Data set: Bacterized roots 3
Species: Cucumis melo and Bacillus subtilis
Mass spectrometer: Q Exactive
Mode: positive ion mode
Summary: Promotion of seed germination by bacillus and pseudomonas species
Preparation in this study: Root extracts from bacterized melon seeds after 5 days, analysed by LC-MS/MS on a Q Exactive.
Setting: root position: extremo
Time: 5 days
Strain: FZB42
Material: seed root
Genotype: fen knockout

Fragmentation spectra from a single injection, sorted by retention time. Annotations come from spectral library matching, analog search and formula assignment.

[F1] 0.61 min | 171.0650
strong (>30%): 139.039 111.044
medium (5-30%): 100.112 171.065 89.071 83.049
Ion C8H11O4+, likely [M+H]+ of C8H10O4; structure open.
Peak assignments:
  171.065 C8H11O4+ precursor
  139.039 C7H7O3+ (loss of CH4O)
  111.044 C6H7O2+ (loss of C2H4O2)
  83.049 C5H7O+ (loss of C3H4O3)

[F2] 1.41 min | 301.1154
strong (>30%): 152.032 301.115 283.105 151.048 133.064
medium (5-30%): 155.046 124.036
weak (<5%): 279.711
Ion C14H18N2NaO4+, likely [M+Na]+ of C14H18N2O4; structure open. Class: Carboxylic acids and derivatives.
Structure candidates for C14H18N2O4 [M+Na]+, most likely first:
  NC(=O)CCC(NCC=Cc1ccc(O)cc1)C(=O)O (in silico), p=0.09
  NC(CCC(=O)NC1c2ccccc2CC1O)C(=O)O (in silico), p=0.04
  not listed, p=0.87
Peak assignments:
  301.115 C14H18N2NaO4+ precursor
  283.105 C14H16N2NaO3+ (loss of H2O)
  155.046 C9H8NaO+
  152.032 C5H7NNaO3+
  151.048 C5H8N2NaO2+
  133.064 C9H9O+
  124.036 C4H7NNaO2+

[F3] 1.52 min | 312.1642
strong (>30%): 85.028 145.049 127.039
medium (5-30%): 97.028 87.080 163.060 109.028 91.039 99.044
Ion C12H26NO8+, likely [M+NH4]+ of C12H22O8; structure open.
Peak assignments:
  163.060 C6H11O5+
  145.049 C6H9O4+
  127.039 C6H7O3+
  109.028 C6H5O2+
  99.044 C5H7O2+
  97.028 C5H5O2+
  91.039 C3H7O3+
  87.080 C5H11O+
  85.028 C4H5O2+

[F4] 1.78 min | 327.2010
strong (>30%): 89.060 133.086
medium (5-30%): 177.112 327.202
Ion formula C14H31O8+; adduct and structure open. Class: Organooxygen compounds.
Peak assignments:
  327.202 C14H31O8+ precursor
  177.112 C8H17O4+
  133.086 C6H13O3+
  89.060 C4H9O2+

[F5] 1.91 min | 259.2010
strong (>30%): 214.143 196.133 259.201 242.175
Ion formula C13H27N2O3+; adduct and structure open.
Peak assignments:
  259.201 C13H27N2O3+ precursor
  242.175 C13H24NO3+ (loss of NH3)
  214.143 C11H20NO3+ (loss of C2H7N)
  196.133 C11H18NO2+ (loss of C2H9NO)

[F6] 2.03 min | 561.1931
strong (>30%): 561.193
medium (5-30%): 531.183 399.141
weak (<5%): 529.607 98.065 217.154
Ion formula C26H34NaO12+; adduct and structure open.
Peak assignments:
  561.193 C26H34NaO12+ precursor
  531.183 C25H32NaO11+ (loss of CH2O)
  399.141 C20H24NaO7+

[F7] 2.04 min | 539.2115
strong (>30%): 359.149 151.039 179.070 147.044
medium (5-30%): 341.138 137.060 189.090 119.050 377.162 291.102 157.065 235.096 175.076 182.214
Ion C26H35O12+, likely [M+H]+ of C26H34O12; structure open. Class: Lignan glycosides.
Peak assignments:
  359.149 C20H23O6+
  341.138 C20H21O5+
  291.102 C19H15O3+
  235.096 C13H15O4+
  189.090 C12H13O2+
  179.070 C10H11O3+
  175.076 C11H11O2+
  157.065 C11H9O+
  151.039 C8H7O3+
  147.044 C9H7O2+
  137.060 C8H9O2+
  119.050 C8H7O+

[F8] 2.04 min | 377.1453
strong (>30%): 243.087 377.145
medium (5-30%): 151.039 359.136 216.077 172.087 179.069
Neutral formula C17H20N4O6 ([M+H]+); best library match Riboflavin, SMILES Cc1cc2nc3c(=O)[nH]c(=O)nc-3n(CC(O)C(O)C(O)CO)c2cc1C. Compound class: Organoheterocyclic compounds > Pteridines and derivatives.
Peak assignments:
  377.145 C17H21N4O6+ precursor
  359.136 C17H19N4O5+ (loss of H2O)
  216.077 C11H10N3O2+
  172.087 C10H10N3+
